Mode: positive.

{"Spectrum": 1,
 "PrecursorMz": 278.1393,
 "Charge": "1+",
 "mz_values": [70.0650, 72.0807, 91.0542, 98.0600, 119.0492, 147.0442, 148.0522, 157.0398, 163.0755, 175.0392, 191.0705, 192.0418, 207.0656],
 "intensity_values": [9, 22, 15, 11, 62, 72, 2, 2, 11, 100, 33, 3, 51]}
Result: Ion formula C15H20NO4+; adduct and structure open. Class: Cinnamic acids and derivatives. Observed at 5.8 min.
Assigned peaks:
- 70.0650 C4H8N+
- 72.0807 C4H10N+
- 91.0542 C7H7+
- 98.0600 C5H8NO+
- 119.0492 C8H7O+
- 147.0442 C9H7O2+
- 163.0755 C10H11O2+
- 175.0392 C10H7O3+
- 191.0705 C11H11O3+ (C4H9NO lost)
- 207.0656 C11H11O4+ (C4H9N lost)

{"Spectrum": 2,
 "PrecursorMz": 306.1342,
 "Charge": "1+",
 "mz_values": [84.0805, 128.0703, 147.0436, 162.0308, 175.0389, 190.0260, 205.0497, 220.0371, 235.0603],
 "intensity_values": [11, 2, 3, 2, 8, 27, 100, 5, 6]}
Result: Ion formula C16H20NO5+; adduct and structure open. Observed at 5.8 min.
Assigned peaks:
- 84.0805 C5H10N+
- 175.0389 C10H7O3+
- 190.0260 C10H6O4+•
- 205.0497 C11H9O4+
- 235.0603 C12H11O5+ (C4H9N lost)

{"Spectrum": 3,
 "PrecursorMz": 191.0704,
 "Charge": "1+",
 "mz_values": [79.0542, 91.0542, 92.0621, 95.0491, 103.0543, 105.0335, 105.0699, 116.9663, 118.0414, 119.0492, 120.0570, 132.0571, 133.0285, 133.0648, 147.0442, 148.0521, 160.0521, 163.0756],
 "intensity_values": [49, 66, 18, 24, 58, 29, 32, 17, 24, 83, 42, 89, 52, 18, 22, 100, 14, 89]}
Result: Ion formula C11H11O3+; adduct and structure open. Class: Cinnamic acids and derivatives. Co-elutes with scan 1, which gives this ion as a fragment: possibly formed in the source. Observed at 5.8 min.
Assigned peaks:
- 79.0542 C6H7+
- 91.0542 C7H7+
- 92.0621 C7H8+•
- 95.0491 C6H7O+ (C5H4O2 lost)
- 103.0543 C8H7+ (C3H4O3 lost)
- 105.0335 C7H5O+ (C4H6O2 lost)
- 105.0699 C8H9+ (C3H2O3 lost)
- 118.0414 C8H6O+•
- 119.0492 C8H7O+ (C3H4O2 lost)
- 120.0570 C8H8O+•
- 132.0571 C9H8O+•
- 133.0285 C8H5O2+ (C3H6O lost)
- 133.0648 C9H9O+ (C2H2O2 lost)
- 147.0442 C9H7O2+ (C2H4O lost)
- 148.0521 C9H8O2+•
- 160.0521 C10H8O2+•
- 163.0756 C10H11O2+ (CO lost)

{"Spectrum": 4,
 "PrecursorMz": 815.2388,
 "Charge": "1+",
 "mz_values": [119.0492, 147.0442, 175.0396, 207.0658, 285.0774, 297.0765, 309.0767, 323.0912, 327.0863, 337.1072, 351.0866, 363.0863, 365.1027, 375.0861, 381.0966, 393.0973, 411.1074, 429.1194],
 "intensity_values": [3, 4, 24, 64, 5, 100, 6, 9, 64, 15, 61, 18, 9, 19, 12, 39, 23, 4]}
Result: Ion formula C39H43O19+; adduct and structure open. Class: Flavonoids. Observed at 5.9 min.
Assigned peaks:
- 175.0396 C10H7O3+
- 207.0658 C11H11O4+
- 297.0765 C17H13O5+
- 309.0767 C18H13O5+
- 323.0912 C19H15O5+
- 327.0863 C18H15O6+
- 337.1072 C20H17O5+
- 351.0866 C20H15O6+
- 363.0863 C21H15O6+
- 365.1027 C21H17O6+
- 375.0861 C22H15O6+
- 381.0966 C21H17O7+
- 393.0973 C22H17O7+
- 411.1074 C22H19O8+
- 429.1194 C22H21O9+

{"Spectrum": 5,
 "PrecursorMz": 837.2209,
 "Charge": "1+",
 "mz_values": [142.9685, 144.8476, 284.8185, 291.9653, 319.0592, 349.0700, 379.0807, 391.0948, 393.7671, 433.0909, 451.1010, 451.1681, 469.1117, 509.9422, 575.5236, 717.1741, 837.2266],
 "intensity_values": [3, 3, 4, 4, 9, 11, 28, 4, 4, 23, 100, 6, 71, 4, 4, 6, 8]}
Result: Likely formula C39H42O19 ([M+Na]+, ion C39H42NaO19+). Class: Flavonoids. Observed at 5.9 min.
Assigned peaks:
- 319.0592 C19H11O5+
- 349.0700 C20H13O6+
- 379.0807 C21H15O7+
- 837.2266 C39H42NaO19+ precursor
Ranked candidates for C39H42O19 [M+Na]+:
- Spinosin 6'''-(E)-sinapoyl ester, COc1cc(C=CC(=O)OCC2OC(OC3C(c4c(OC)cc5oc(-c6ccc(O)cc6)cc(=O)c5c4O)OC(CO)C(O)C3O)C(O)C(O)C2O)cc(OC)c1O, p=0.13
- other, p=0.87

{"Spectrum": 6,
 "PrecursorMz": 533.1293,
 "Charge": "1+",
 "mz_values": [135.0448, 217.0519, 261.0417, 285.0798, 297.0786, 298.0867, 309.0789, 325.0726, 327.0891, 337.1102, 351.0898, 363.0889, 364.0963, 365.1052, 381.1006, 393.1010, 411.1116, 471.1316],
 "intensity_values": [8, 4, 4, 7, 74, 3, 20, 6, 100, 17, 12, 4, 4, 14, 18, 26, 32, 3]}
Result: No confident match or formula. Observed at 5.7 min.

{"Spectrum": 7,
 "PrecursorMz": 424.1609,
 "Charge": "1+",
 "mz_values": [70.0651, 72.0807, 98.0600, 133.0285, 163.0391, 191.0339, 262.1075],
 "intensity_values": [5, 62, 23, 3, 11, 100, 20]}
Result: Ion formula C20H26NO9+; adduct and structure open. Observed at 5.7 min.
Assigned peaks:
- 70.0651 C4H8N+
- 72.0807 C4H10N+
- 98.0600 C5H8NO+
- 163.0391 C9H7O3+
- 191.0339 C10H7O4+
- 262.1075 C14H16NO4+

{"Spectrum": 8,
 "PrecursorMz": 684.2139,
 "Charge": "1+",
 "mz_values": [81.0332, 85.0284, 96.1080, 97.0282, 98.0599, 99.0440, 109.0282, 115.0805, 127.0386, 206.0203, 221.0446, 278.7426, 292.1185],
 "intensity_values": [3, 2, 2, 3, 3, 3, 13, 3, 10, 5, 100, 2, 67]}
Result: Ion formula probably C30H38NO17+. Observed at 5.7 min.
Assigned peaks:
- 109.0282 C6H5O2+
- 127.0386 C6H7O3+
- 221.0446 C11H9O5+
- 292.1185 C15H18NO5+

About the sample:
Species: Piper
MS platform: Orbitrap ID-X
Preparation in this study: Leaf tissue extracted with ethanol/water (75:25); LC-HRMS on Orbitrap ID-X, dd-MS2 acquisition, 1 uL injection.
Extract: ethanol/water 75:25
Method: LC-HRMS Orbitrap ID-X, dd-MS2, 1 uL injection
Material: leaf
Title: Piper Plants LC-HRMS Screening
Tags: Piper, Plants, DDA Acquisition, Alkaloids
